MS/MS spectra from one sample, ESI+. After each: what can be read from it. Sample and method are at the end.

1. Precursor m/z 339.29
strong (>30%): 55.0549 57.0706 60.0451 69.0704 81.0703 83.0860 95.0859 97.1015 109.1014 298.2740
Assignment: Lipid MG 18:1 (C21H40O4, [M+H-H2O]+), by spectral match. Belongs to monoacylglycerol. Elutes at 6.7 min.
Annotated peaks: 55.0549 = C4H7+ | 57.0706 = C4H9+ | 69.0704 = C5H9+ | 81.0703 = C6H9+ | 83.0860 = C6H11+ | 95.0859 = C7H11+ | 97.1015 = C7H13+ | 109.1014 = C8H13+

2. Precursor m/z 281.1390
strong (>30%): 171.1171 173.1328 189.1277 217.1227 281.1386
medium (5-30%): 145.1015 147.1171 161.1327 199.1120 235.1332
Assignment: [M+H]+ of C15H20O5; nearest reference CC1C(=O)OC2C1CCC1(C)C(=O)C(=O)C(O)C(C)C21, or a close isomer. Elutes at 2.7 min.
Annotated peaks: 145.1015 = C11H13+ | 147.1171 = C11H15+ | 161.1327 = C12H17+ | 171.1171 = C13H15+ | 189.1277 = C13H17O+ (C2H4O4 lost) | 199.1120 = C14H15O+ (CH6O4 lost) | 217.1227 = C14H17O2+ (CH2O2 + H2O lost) | 235.1332 = C14H19O3+ (CH2O2 lost) | 281.1386 = C15H21O5+ (precursor)

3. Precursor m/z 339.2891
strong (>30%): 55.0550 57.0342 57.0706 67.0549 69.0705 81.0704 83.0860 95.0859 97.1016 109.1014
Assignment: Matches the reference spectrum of MG 18:1: C21H40O4, ion [M+H-H2O]+. (monoacylglycerol). Elutes at 6.1 min.
Annotated peaks: 55.0550 = C4H7+ | 57.0342 = C3H5O+ | 57.0706 = C4H9+ | 67.0549 = C5H7+ | 69.0705 = C5H9+ | 81.0704 = C6H9+ | 83.0860 = C6H11+ | 95.0859 = C7H11+ | 97.1016 = C7H13+ | 109.1014 = C8H13+

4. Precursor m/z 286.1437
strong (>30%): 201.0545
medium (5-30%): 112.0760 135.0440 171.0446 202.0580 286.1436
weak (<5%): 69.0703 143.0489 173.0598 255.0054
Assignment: C17H19NO3, seen as [M+H]+. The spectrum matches Piperine, O=C(C=CC=Cc1ccc2c(c1)OCO2)N1CCCCC1 (MSI level 2). (Alkaloids and derivatives). Elutes at 4.5 min.
Annotated peaks: 69.0703 = C5H9+ | 112.0760 = C6H10NO+ (piece *C(=O)N1CCCCC1) | 135.0440 = C8H7O2+ | 143.0489 = C10H7O+ | 171.0446 = C11H7O2+ | 173.0598 = C11H9O2+ (piece *C=CC=Cc1ccc2c(c1)OCO2) | 201.0545 = C12H9O3+ (piece *C(=O)C=CC=Cc1ccc2c(c1)OCO2) | 286.1436 = C17H20NO3+ (precursor)

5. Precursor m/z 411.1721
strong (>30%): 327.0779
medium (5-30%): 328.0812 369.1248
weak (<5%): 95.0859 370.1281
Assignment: [M+H]+ of C24H27O4P. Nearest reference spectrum Bis(2-isopropylphenyl) phenyl phosphate, O(c1ccccc1C(C)C)P(=O)(Oc1ccccc1)Oc1ccccc1C(C)C; the fit is partial, so an isomer is as likely. Elutes at 7.2 min.
Annotated peaks: 327.0779 = C18H16O4P+ (C6H12 lost) | 369.1248 = C21H22O4P+ (C3H6 lost)

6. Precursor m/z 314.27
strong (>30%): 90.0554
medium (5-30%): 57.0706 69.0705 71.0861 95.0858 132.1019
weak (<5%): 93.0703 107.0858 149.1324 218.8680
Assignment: C18H35NO3, [M+H]+: CCCCCCCCCCCCCCC(=O)NC(C)C(=O)O or an isomer (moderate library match). Chain, branch and double-bond positions are not determined. Elutes at 6.9 min.
Annotated peaks: 57.0706 = C4H9+ | 69.0705 = C5H9+ | 71.0861 = C5H11+ | 90.0554 = C3H8NO2+ | 95.0858 = C7H11+

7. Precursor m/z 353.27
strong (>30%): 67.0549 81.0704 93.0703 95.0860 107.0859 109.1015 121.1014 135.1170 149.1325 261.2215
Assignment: MG 18:3, C21H36O4, [M+H]+ (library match). Class: monoacylglycerol. Elutes at 6.5 min.
Annotated peaks: 67.0549 = C5H7+ | 81.0704 = C6H9+ | 93.0703 = C7H9+ | 95.0860 = C7H11+ | 107.0859 = C8H11+ | 109.1015 = C8H13+ | 121.1014 = C9H13+ | 135.1170 = C10H15+ | 149.1325 = C11H17+ | 261.2215 = C18H29O+ (C3H8O3 lost)

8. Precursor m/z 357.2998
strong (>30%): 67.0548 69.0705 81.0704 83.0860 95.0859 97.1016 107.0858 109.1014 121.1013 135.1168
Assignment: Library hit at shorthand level: MG 18:1 | C21H40O4 | [M+H]+. (monoacylglycerol). Elutes at 6.1 min.
Annotated peaks: 67.0548 = C5H7+ | 69.0705 = C5H9+ | 81.0704 = C6H9+ | 83.0860 = C6H11+ | 95.0859 = C7H11+ | 97.1016 = C7H13+ | 107.0858 = C8H11+ | 109.1014 = C8H13+ | 121.1013 = C9H13+ | 135.1168 = C10H15+

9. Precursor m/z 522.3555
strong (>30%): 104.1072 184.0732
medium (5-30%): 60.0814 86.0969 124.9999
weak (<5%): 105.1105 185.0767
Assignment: lysophosphatidylcholine; LPC 18:1; C26H52NO7P; [M+H]+. Elutes at 6.2 min.
Annotated peaks: 60.0814 = C3H10N+ | 86.0969 = C5H12N+ | 104.1072 = C5H14NO+ | 124.9999 = C2H6O4P+ | 184.0732 = C5H15NO4P+

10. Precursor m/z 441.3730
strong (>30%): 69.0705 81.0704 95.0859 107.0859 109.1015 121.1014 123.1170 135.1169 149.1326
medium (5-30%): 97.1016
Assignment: [M+H]+ of C30H48O2. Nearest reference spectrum 22-Hydoxy-2-hopen-1-one, C1(C)(C)C=CC(=O)C2(C)C1CCC1(C)C2CCC2C3(C)CCC(C(C)(C)O)C3CCC21C; the fit is partial, so an isomer is as likely. Elutes at 8.9 min.
Annotated peaks: 69.0705 = C5H9+ | 81.0704 = C6H9+ | 95.0859 = C7H11+ | 107.0859 = C8H11+ | 109.1015 = C8H13+ | 121.1014 = C9H13+ | 123.1170 = C9H15+ | 135.1169 = C10H15+ | 149.1326 = C11H17+

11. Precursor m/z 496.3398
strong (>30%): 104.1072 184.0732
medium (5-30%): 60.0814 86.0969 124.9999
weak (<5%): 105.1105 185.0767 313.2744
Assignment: LPC 16:0, C24H50NO7P, [M+H]+; lysophosphatidylcholine by its class-specific fragments. Elutes at 6.0 min.
Annotated peaks: 60.0814 = C3H10N+ | 86.0969 = C5H12N+ | 104.1072 = C5H14NO+ | 124.9999 = C2H6O4P+ | 184.0732 = C5H15NO4P+

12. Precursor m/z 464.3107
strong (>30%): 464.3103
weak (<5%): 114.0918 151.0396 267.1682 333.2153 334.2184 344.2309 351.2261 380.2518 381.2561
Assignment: No confident match or formula. Elutes at 2.7 min.

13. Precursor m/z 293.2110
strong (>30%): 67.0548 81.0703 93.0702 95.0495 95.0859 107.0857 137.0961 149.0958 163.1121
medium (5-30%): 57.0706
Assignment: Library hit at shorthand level: FA 18:3;O2 | C18H30O4 | [M+H-H2O]+. Belongs to fatty acid. Elutes at 4.7 min.
Annotated peaks: 67.0548 = C5H7+ | 81.0703 = C6H9+ | 93.0702 = C7H9+ | 95.0495 = C6H7O+ | 95.0859 = C7H11+ | 107.0857 = C8H11+ | 137.0961 = C9H13O+ | 149.0958 = C10H13O+ | 163.1121 = C11H15O+

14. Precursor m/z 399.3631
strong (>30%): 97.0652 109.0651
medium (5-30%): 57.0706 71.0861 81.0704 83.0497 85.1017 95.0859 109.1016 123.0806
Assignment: [M+H]+ of C28H46O. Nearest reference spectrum Brassicasterol, C1CC2(C)C(C(C)C=CC(C)C(C)C)CCC2C2CC=C3CC(O)CCC3(C)C12; the fit is partial, so an isomer is as likely. Class: Lipids and lipid-like molecules > Steroids and steroid derivatives. Elutes at 9.7 min.
Annotated peaks: 71.0861 = C5H11+ | 81.0704 = C6H9+ | 83.0497 = C5H7O+ | 85.1017 = C6H13+ | 95.0859 = C7H11+ | 97.0652 = C6H9O+ | 109.0651 = C7H9O+ | 123.0806 = C8H11O+

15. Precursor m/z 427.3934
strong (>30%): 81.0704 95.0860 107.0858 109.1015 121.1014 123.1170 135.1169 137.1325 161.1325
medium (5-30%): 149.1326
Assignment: C30H50O, [M+H]+: lanosterol or an isomer (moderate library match). CC(C)=CCCC(C)C1CCC2(C)C3=C(CCC12C)C1(C)CCC(O)C(C)(C)C1CC3. Class: Lipids and lipid-like molecules > Prenol lipids. Elutes at 7.4 min.
Annotated peaks: 81.0704 = C6H9+ | 95.0860 = C7H11+ | 107.0858 = C8H11+ | 109.1015 = C8H13+ | 121.1014 = C9H13+ | 123.1170 = C9H15+ | 135.1169 = C10H15+ | 137.1325 = C10H17+ | 149.1326 = C11H17+ | 161.1325 = C12H17+

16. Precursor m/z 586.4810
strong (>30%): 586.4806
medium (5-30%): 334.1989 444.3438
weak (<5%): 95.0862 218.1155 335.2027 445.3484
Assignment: No annotation. Elutes at 9.3 min.

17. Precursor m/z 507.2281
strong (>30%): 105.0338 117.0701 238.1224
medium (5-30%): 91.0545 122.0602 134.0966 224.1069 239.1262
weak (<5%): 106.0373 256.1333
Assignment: [M+H]+ of Asperphenamate (C32H30N2O4); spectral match. O=C(NC(COC(=O)C(Cc1ccccc1)NC(=O)c1ccccc1)Cc1ccccc1)c1ccccc1. Belongs to Carboxylic acids and derivatives. Elutes at 5.4 min.
Annotated peaks: 105.0338 = C7H5O+ benzoyl | 117.0701 = C9H9+ | 122.0602 = C7H8NO+ (piece *NC(=O)c1ccccc1) | 134.0966 = C9H12N+ | 224.1069 = C15H14NO+ (piece *C(Cc1ccccc1)NC(=O)c1ccccc1) | 238.1224 = C16H16NO+ (piece *CC(Cc1ccccc1)NC(=O)c1ccccc1)

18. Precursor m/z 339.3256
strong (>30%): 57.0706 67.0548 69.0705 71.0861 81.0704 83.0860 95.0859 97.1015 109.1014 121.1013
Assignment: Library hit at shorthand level: FA 22:1 | C22H42O2 | [M+H]+. Belongs to fatty acid. Elutes at 7.6 min.
Annotated peaks: 57.0706 = C4H9+ | 67.0548 = C5H7+ | 69.0705 = C5H9+ | 71.0861 = C5H11+ | 81.0704 = C6H9+ | 83.0860 = C6H11+ | 95.0859 = C7H11+ | 97.1015 = C7H13+ | 109.1014 = C8H13+ | 121.1013 = C9H13+

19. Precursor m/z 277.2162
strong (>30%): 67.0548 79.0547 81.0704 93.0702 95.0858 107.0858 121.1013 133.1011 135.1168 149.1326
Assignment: FA 18:3;O, C18H30O3, [M+H-H2O]+ (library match). Belongs to fatty acid. Elutes at 4.5 min.
Annotated peaks: 67.0548 = C5H7+ | 79.0547 = C6H7+ | 81.0704 = C6H9+ | 93.0702 = C7H9+ | 95.0858 = C7H11+ | 107.0858 = C8H11+ | 121.1013 = C9H13+ | 133.1011 = C10H13+ | 135.1168 = C10H15+ | 149.1326 = C11H17+

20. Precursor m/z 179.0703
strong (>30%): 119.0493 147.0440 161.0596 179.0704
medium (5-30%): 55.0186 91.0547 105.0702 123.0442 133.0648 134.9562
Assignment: Neutral formula C10H10O3 ([M+H]+); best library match Coniferyl aldehyde, SMILES COc1cc(C=CC=O)ccc1O. Belongs to Benzenoids / Phenols. Elutes at 2.3 min.
Annotated peaks: 55.0186 = C3H3O+ | 91.0547 = C7H7+ benzyl/tropylium | 105.0702 = C8H9+ (C2H2O3 lost) | 119.0493 = C8H7O+ (C2H4O2 lost) | 123.0442 = C7H7O2+ (piece *c1ccc(O)c(OC)c1) | 133.0648 = C9H9O+ (CH2O2 lost) | 147.0440 = C9H7O2+ coumaroyl acylium | 161.0596 = C10H9O2+ (H2O lost) | 179.0704 = C10H11O3+ (precursor)

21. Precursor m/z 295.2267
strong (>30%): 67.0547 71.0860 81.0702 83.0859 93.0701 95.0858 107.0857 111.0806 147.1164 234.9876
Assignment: Level 4: C18H30O3 | [M+H]+. Elutes at 3.6 min.
Annotated peaks: 67.0547 = C5H7+ | 71.0860 = C5H11+ | 81.0702 = C6H9+ | 83.0859 = C6H11+ | 93.0701 = C7H9+ | 95.0858 = C7H11+ | 107.0857 = C8H11+ | 111.0806 = C7H11O+ | 147.1164 = C11H15+

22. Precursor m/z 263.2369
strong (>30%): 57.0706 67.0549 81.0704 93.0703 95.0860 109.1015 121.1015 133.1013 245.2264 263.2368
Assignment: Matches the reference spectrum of 2,4,6-Tri-tert-butylphenol. Formula C18H30O, ion [M+H]+, structure CC(C)(C)c1cc(C(C)(C)C)c(O)c(C(C)(C)C)c1. (Benzenoids > Benzene and substituted derivatives). Elutes at 5.4 min.
Annotated peaks: 57.0706 = C4H9+ | 67.0549 = C5H7+ | 81.0704 = C6H9+ | 93.0703 = C7H9+ | 95.0860 = C7H11+ | 109.1015 = C8H13+ | 121.1015 = C9H13+ | 133.1013 = C10H13+ | 245.2264 = C18H29+ (H2O lost) | 263.2368 = C18H31O+ (precursor)

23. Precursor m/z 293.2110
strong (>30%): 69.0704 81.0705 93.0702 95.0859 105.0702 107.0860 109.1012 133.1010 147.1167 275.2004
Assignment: FA 18:2;O3, C18H32O5, [M+H-2H2O]+ (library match). Only the carbons, unsaturation and extra oxygens of the chain are known. (fatty acid). Elutes at 5.1 min.
Annotated peaks: 69.0704 = C5H9+ | 81.0705 = C6H9+ | 93.0702 = C7H9+ | 95.0859 = C7H11+ | 105.0702 = C8H9+ | 107.0860 = C8H11+ | 109.1012 = C8H13+ | 133.1010 = C10H13+ | 147.1167 = C11H15+ | 275.2004 = C18H27O2+ (H2O lost)

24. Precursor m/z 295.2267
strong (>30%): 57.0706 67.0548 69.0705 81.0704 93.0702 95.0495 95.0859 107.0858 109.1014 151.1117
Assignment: FA 18:3;O, C18H30O3, [M+H]+ (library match). Class: fatty acid. Elutes at 6.0 min.
Annotated peaks: 57.0706 = C4H9+ | 67.0548 = C5H7+ | 69.0705 = C5H9+ | 81.0704 = C6H9+ | 93.0702 = C7H9+ | 95.0495 = C6H7O+ | 95.0859 = C7H11+ | 107.0858 = C8H11+ | 109.1014 = C8H13+ | 151.1117 = C10H15O+

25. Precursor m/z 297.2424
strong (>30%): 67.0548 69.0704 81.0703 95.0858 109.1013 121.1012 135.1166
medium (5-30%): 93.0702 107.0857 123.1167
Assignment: Lipid FA 18:1;O2 (C18H34O4, [M+H-H2O]+), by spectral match. Compound class: fatty acid. Elutes at 3.5 min.
Annotated peaks: 67.0548 = C5H7+ | 69.0704 = C5H9+ | 81.0703 = C6H9+ | 93.0702 = C7H9+ | 95.0858 = C7H11+ | 107.0857 = C8H11+ | 109.1013 = C8H13+ | 121.1012 = C9H13+ | 123.1167 = C9H15+ | 135.1166 = C10H15+

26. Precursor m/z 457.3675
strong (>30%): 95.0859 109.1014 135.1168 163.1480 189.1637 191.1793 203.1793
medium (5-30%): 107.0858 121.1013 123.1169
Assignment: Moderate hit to Ursolic acid, CC1CCC2(C(=O)O)CCC3(C)C(=CCC4C5(C)CCC(O)C(C)(C)C5CCC43C)C2C1C; C30H48O3 as [M+H]+. The formula is firmer than the structure. The isomer Oleanolic acid (CC1(C)CCC2(C(=O)O)CCC3(C)C(=CCC4C5(C)CCC(O)C(C)(C)C5CCC43C)C2C1) fits about as well. Class: Lipids and lipid-like molecules / Prenol lipids. Elutes at 5.3 min.
Annotated peaks: 95.0859 = C7H11+ | 107.0858 = C8H11+ | 109.1014 = C8H13+ | 121.1013 = C9H13+ | 123.1169 = C9H15+ | 135.1168 = C10H15+ | 163.1480 = C12H19+ | 189.1637 = C14H21+ | 191.1793 = C14H23+ | 203.1793 = C15H23+

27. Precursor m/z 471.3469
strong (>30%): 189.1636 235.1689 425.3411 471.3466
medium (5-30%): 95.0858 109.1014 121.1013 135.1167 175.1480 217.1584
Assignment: [M+H]+ of enoxolone (C30H46O4); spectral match. CC1(C(=O)O)CCC2(C)CCC3(C)C(=CC(=O)C4C5(C)CCC(O)C(C)(C)C5CCC43C)C2C1 Ambiguous: CC1(C(=O)O)CCC2(C)CCC3(C)C(=C2C1)CC(=O)C1C2(C)CCC(O)C(C)(C)C2CCC13C fits too. Class: Lipids and lipid-like molecules / Prenol lipids. Elutes at 5.8 min.
Annotated peaks: 95.0858 = C7H11+ | 109.1014 = C8H13+ | 121.1013 = C9H13+ | 135.1167 = C10H15+ | 175.1480 = C13H19+ | 189.1636 = C14H21+ | 217.1584 = C15H21O+ | 235.1689 = C15H23O2+ | 425.3411 = C29H45O2+ (CH2O2 lost) | 471.3466 = C30H47O4+ (precursor)

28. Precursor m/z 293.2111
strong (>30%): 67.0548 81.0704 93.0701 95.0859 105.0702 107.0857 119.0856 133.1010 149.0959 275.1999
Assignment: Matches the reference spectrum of FA 18:2;O3: C18H32O5, ion [M+H-2H2O]+. The places of the oxygens and of any double bond are not determined. Compound class: fatty acid. Elutes at 3.3 min.
Annotated peaks: 67.0548 = C5H7+ | 81.0704 = C6H9+ | 93.0701 = C7H9+ | 95.0859 = C7H11+ | 105.0702 = C8H9+ | 107.0857 = C8H11+ | 119.0856 = C9H11+ | 133.1010 = C10H13+ | 149.0959 = C10H13O+

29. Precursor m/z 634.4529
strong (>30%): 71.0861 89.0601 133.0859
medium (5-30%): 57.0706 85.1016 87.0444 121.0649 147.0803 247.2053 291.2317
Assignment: Level 2: Nonoxynol-9 | C33H60O10 | [M+NH4]+ | CCCCCCCCCc1ccc(OCCOCCOCCOCCOCCOCCOCCOCCOCCO)cc1. Class: Benzenoids / Phenol ethers. Elutes at 6.4 min.
Annotated peaks: 57.0706 = C4H9+ (piece *CCCC) | 71.0861 = C5H11+ (piece *CCCCC) | 85.1016 = C6H13+ (piece *CCCCCC) | 87.0444 = C4H7O2+ | 89.0601 = C4H9O2+ (piece *CCOCCO) | 121.0649 = C8H9O+ | 133.0859 = C6H13O3+ (piece *CCOCCOCCO) | 147.0803 = C10H11O+ | 247.2053 = C17H27O+ (piece *CCOc1ccc(CCCCCCCCC)cc1) | 291.2317 = C19H31O2+ (piece *CCOCCOc1ccc(CCCCCCCCC)cc1)

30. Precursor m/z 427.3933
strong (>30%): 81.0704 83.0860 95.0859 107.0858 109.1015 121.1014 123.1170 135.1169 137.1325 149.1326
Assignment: C30H50O, [M+H]+: lanosterol or an isomer (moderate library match). C1CC2(C)C3=C(CCC2(C)C1C(C)CCC=C(C)C)C1(C)CCC(O)C(C)(C)C1CC3. Belongs to Lipids and lipid-like molecules / Prenol lipids. Elutes at 7.9 min.
Annotated peaks: 81.0704 = C6H9+ | 95.0859 = C7H11+ | 107.0858 = C8H11+ | 109.1015 = C8H13+ | 121.1014 = C9H13+ | 123.1170 = C9H15+ | 135.1169 = C10H15+ | 137.1325 = C10H17+ | 149.1326 = C11H17+

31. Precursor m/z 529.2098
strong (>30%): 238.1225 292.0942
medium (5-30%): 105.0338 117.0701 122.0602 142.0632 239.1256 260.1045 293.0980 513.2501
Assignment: Formula C32H30N2O4, ion [M+Na]+. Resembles Asperphenamate (O=C(NC(COC(=O)C(Cc1ccccc1)NC(=O)c1ccccc1)Cc1ccccc1)c1ccccc1) but not peak for peak; possibly an isomer. (Carboxylic acids and derivatives). Elutes at 5.4 min.
Annotated peaks: 105.0338 = C7H5O+ | 117.0701 = C9H9+ | 122.0602 = C7H8NO+ | 238.1225 = C16H16NO+ | 260.1045 = C16H15NNaO+ | 292.0942 = C16H15NNaO3+

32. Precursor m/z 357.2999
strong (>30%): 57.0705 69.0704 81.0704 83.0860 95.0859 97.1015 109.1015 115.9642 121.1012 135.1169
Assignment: C21H40O4, seen as [M+H]+: MG 18:1. (monoacylglycerol). Elutes at 6.7 min.
Annotated peaks: 57.0705 = C4H9+ | 69.0704 = C5H9+ | 81.0704 = C6H9+ | 83.0860 = C6H11+ | 95.0859 = C7H11+ | 97.1015 = C7H13+ | 109.1015 = C8H13+ | 121.1012 = C9H13+ | 135.1169 = C10H15+

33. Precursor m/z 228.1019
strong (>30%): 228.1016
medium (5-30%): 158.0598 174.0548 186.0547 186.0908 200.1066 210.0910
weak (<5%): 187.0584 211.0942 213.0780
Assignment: [M+H]+, C14H13NO2, CC1(C)C=Cc2c(O)nc3ccccc3c2O1, Flindersine [level 2]. Class: Organoheterocyclic compounds > Quinolines and derivatives. Elutes at 3.6 min.
Annotated peaks: 158.0598 = C10H8NO+ (C4H6O lost) | 174.0548 = C10H8NO2+ (C4H6 lost) | 186.0547 = C11H8NO2+ (C3H6 lost) | 186.0908 = C12H12NO+ (C2H2O lost) | 200.1066 = C13H14NO+ (CO lost) | 210.0910 = C14H12NO+ (H2O lost) | 228.1016 = C14H14NO2+ (precursor)

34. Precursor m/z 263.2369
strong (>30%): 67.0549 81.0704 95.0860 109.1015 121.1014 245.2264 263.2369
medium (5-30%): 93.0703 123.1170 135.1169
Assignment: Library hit: 2,4,6-Tri-tert-butylphenol; C18H30O; [M+H]+; CC(C)(C)c1cc(C(C)(C)C)cc(C(C)(C)C)c1O. Belongs to Benzenoids > Benzene and substituted derivatives. Elutes at 5.8 min.
Annotated peaks: 67.0549 = C5H7+ | 81.0704 = C6H9+ | 93.0703 = C7H9+ | 95.0860 = C7H11+ | 109.1015 = C8H13+ | 121.1014 = C9H13+ | 123.1170 = C9H15+ | 135.1169 = C10H15+ | 245.2264 = C18H29+ (H2O lost) | 263.2369 = C18H31O+ (precursor)

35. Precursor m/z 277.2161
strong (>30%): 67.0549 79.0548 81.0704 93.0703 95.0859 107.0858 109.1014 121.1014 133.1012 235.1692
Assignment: FA 18:4, C18H28O2, [M+H]+ (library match). Class: fatty acid. Elutes at 6.0 min.
Annotated peaks: 67.0549 = C5H7+ | 79.0548 = C6H7+ | 81.0704 = C6H9+ | 93.0703 = C7H9+ | 95.0859 = C7H11+ | 107.0858 = C8H11+ | 109.1014 = C8H13+ | 121.1014 = C9H13+ | 133.1012 = C10H13+

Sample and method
Source: Euphorbiaceae
Mass spectrometer: Q-Exactive Plus
Preparation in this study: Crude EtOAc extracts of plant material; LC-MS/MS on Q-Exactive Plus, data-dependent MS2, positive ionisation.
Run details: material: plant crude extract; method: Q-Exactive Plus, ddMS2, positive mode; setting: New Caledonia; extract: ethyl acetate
Dataset: New Caledonian Euphorbiaceae part2
MassIVE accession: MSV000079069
